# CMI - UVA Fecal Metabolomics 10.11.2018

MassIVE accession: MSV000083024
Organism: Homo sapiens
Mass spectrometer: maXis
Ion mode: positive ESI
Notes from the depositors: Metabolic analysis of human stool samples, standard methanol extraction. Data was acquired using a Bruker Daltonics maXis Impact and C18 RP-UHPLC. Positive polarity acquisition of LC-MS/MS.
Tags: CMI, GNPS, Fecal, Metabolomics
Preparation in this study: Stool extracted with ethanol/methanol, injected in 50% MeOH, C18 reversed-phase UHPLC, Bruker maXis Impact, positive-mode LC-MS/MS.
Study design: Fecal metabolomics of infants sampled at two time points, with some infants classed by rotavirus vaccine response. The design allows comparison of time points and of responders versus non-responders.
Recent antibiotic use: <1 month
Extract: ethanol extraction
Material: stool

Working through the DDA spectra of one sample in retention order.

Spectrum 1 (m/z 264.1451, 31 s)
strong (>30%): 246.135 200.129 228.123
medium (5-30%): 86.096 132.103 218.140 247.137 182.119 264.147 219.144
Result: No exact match. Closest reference: a known compound, CC(C)CC(NC(C=O)C(O)C(O)C(O)CO)C(=O)O ([M+H]+ 294.1547), shifted by -30.0106 (-CH2O). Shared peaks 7, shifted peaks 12. Formula C11H21NO6, [M+H]+. The link is tentative.
Peaks:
- m/z 264.147 precursor
- m/z 246.135 C11H20NO5+ (H2O lost)
- m/z 228.123 C11H18NO4+ (2 H2O lost)
- m/z 218.140 C10H20NO4+ (CH2O2 lost)
- m/z 200.129 C10H18NO3+ (CH2O2 + H2O lost)
- m/z 182.119 C10H16NO2+ (CH6O4 lost)
- m/z 132.103 C6H14NO2+
- m/z 86.096 C5H12N+

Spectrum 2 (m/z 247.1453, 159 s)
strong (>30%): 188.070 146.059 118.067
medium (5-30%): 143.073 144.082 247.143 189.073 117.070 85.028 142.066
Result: Ion formula C14H19N2O2+; adduct and structure open. Confidence 0.99.
Peaks:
- m/z 247.143 precursor
- m/z 188.070 C11H10NO2+ (C3H9N lost)
- m/z 144.082 C10H10N+
- m/z 143.073 C10H9N+•
- m/z 142.066 C10H8N+
- m/z 117.070 C9H9+
- m/z 85.028 C4H5O2+

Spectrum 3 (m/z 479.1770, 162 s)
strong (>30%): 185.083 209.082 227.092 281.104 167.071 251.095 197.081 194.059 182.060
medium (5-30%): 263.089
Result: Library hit: Kelampayoside A; C20H30O13; [M+H]+; COc1cc(OC2OC(COC3OCC(O)(CO)C3O)C(O)C(O)C2O)cc(OC)c1OC. The isomer 2-[(3,4,5-trihydroxyoxan-2-yl)oxymethyl]-6-(3,4,5-trimethoxyphenoxy)oxane-3,4,5-triol (COc1cc(OC2OC(COC3OCC(O)C(O)C3O)C(O)C(O)C2O)cc(OC)c1OC) fits about as well.
Peaks:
- m/z 281.104 C14H17O6+
- m/z 227.092 C11H15O5+
- m/z 209.082 C11H13O4+
- m/z 197.081 C10H13O4+
- m/z 194.059 C10H10O4+•
- m/z 167.071 C9H11O3+

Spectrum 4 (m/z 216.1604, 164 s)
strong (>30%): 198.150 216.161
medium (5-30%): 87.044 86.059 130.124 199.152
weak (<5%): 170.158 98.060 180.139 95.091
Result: Ion C11H22NO3+, likely [M+H]+ of C11H21NO3; structure open. Confidence 0.91.
Peaks:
- m/z 216.161 precursor
- m/z 198.150 C11H20NO2+ (H2O lost)
- m/z 130.124 C7H16NO+ (C4H6O2 lost)
- m/z 87.044 C4H7O2+

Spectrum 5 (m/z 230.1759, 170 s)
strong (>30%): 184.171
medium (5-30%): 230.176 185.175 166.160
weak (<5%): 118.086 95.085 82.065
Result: Ion formula C12H24NO3+; adduct and structure open. Class: Carboxylic acids and derivatives. Confidence 1.00.
Peaks:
- m/z 230.176 precursor
- m/z 184.171 C11H22NO+ (CH2O2 lost)
- m/z 166.160 C11H20N+ (CH2O2 + H2O lost)

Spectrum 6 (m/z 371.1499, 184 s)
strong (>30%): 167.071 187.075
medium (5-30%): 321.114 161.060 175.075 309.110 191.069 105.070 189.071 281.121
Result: Ion formula C21H23O6+; adduct and structure open. Confidence 0.95.
Peaks:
- m/z 321.114 C20H17O4+ (CH6O2 lost)
- m/z 189.071 C15H9+
- m/z 175.075 C11H11O2+
- m/z 167.071 C9H11O3+
- m/z 161.060 C10H9O2+
- m/z 105.070 C8H9+

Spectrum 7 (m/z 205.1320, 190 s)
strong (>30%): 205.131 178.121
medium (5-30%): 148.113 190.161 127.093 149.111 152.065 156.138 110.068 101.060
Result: Ion C10H18N2NaO+, likely [M+Na]+ of C10H18N2O; structure open. This ion alone may not settle the call. Confidence 0.92.
Peaks:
- m/z 205.131 precursor
- m/z 178.121 C9H17NNaO+ (HCN lost)
- m/z 156.138 C9H18NO+ (CNNa lost)
- m/z 148.113 C10H14N+ (H4NNaO lost)

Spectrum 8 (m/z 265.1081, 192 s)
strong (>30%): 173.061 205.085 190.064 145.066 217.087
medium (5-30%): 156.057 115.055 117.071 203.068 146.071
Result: Ion formula C14H17O5+; adduct and structure open. Confidence 1.00.
Candidates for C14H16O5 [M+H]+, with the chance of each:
- 13% COC(=O)C=CC=Cc1cc(OC)c(O)c(OC)c1
- 87% none of these
Peaks:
- m/z 217.087 C13H13O3+ (CH4O2 lost)
- m/z 190.064 C11H10O3+•
- m/z 173.061 C11H9O2+ (C3H8O3 lost)
- m/z 156.057 C11H8O+•
- m/z 145.066 C10H9O+
- m/z 117.071 C9H9+
- m/z 115.055 C9H7+
